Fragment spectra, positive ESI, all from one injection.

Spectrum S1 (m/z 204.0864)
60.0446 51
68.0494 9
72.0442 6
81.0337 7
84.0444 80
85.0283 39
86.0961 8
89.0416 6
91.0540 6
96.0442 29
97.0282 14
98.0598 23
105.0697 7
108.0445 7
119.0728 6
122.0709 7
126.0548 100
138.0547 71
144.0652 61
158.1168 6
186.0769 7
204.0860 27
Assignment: Main product ions: 126.0548 C6H8NO2+, 84.0444 C4H6NO+. Neutral formula C8H15NO6 ([M+H-H2O]+); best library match N-acetylglucosamine, SMILES CC(=O)NC1C(O)OC(CO)C(O)C1O. The isomer N-Acetyl-D-Mannosamine (CC(=O)NC(C=O)C(O)C(O)C(O)CO) fits about as well. RT 3.8 min.

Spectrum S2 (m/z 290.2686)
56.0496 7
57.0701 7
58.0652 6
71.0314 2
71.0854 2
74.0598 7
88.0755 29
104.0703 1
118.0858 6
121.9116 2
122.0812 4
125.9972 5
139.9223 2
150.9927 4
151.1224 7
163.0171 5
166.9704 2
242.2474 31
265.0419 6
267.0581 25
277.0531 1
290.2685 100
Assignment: Assigned ions: 242.2474 C15H32NO+, 88.0755 C4H10NO+, 74.0598 C3H8NO+, 58.0652 C3H8N+, 57.0701 C4H9+, 56.0496 C3H6N+. The ion is C16H36NO3+. Class: Organonitrogen compounds. RT 2.8 min.
Candidates for C16H35NO3 [M+H]+, with the chance of each: N,N-bis(2-hydroxyethyl)dodecan-1-amine oxide, CCCCCCCCCCCC[N+]([O-])(CCO)CCO 0.52; not listed 0.48

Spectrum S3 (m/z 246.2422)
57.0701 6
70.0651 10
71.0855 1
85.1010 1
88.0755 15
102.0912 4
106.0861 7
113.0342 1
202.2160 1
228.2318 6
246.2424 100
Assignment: Assigned ions: 228.2318 C14H30NO+, 71.0855 C5H11+, 57.0701 C4H9+. The ion is C14H32NO2+. RT 2.7 min.

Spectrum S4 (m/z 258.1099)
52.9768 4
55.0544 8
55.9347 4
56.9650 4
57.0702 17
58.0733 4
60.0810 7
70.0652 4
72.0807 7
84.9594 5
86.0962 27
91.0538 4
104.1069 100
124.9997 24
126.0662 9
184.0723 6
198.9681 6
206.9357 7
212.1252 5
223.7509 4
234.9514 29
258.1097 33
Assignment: Peaks explained: 124.9997 C2H6O4P+, 104.1069 C5H14NO+, 86.0962 C5H12N+, 72.0807 C4H10N+, 57.0702 C4H9+, 55.0544 C4H7+. The ion is C8H21NO6P+. Class: Glycerophospholipids. RT 1.9 min.

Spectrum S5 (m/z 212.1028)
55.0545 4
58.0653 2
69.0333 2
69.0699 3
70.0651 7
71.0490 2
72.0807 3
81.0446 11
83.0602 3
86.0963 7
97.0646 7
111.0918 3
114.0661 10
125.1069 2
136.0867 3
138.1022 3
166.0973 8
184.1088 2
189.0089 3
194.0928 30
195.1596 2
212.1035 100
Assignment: Fragments: 194.0928 C9H12N3O2+, 114.0661 C4H8N3O+, 81.0446 C4H5N2+. The ion is C9H14N3O3+. RT 5.3 min.

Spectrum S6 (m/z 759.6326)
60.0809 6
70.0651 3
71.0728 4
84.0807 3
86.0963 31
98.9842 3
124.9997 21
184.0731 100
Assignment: Peaks explained: 184.0731 C5H15NO4P+, 124.9997 C2H6O4P+, 86.0963 C5H12N+. Lipid SM 38:1;O2 (C43H87N2O6P, [M+H]+); chains and positions are not fixed. RT 5.9 min.

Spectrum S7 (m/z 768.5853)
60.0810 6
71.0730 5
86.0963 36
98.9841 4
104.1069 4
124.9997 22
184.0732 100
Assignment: Fragment formulas: 184.0732 C5H15NO4P+, 124.9997 C2H6O4P+, 86.0963 C5H12N+. The ion is C44H83NO7P+. RT 3.8 min.

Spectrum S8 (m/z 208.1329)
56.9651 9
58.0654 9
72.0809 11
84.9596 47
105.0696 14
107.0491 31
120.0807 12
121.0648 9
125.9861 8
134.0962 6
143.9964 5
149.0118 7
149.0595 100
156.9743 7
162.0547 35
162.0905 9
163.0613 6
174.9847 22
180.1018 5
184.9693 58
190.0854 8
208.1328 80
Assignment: The ion is C12H18NO2+. This ion alone may not settle the call. RT 2.3 min.

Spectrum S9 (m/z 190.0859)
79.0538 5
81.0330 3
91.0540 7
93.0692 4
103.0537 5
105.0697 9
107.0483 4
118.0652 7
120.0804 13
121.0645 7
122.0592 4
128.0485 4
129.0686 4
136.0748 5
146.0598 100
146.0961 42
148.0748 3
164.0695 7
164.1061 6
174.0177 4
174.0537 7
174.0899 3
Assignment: Fragments: 146.0961 C10H12N+, 146.0598 C9H8NO+. The ion is C11H12NO2+. RT 0.2 min.

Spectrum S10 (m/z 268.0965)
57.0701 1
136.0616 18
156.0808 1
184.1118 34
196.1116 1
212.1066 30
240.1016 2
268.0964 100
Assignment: Fragments: 240.1016 C15H14NO2+, 212.1066 C14H14NO+, 184.1118 C13H14N+. The ion is C16H14NO3+. May be an in-source fragment. RT 2.9 min.

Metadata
Mass spectrometer: Q Exactive
Study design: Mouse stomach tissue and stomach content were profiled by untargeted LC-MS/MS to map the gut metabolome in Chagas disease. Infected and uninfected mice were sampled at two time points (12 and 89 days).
Run type: blank
Method: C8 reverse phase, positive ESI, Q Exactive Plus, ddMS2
Dataset: Mice GIMap Stomach Positive
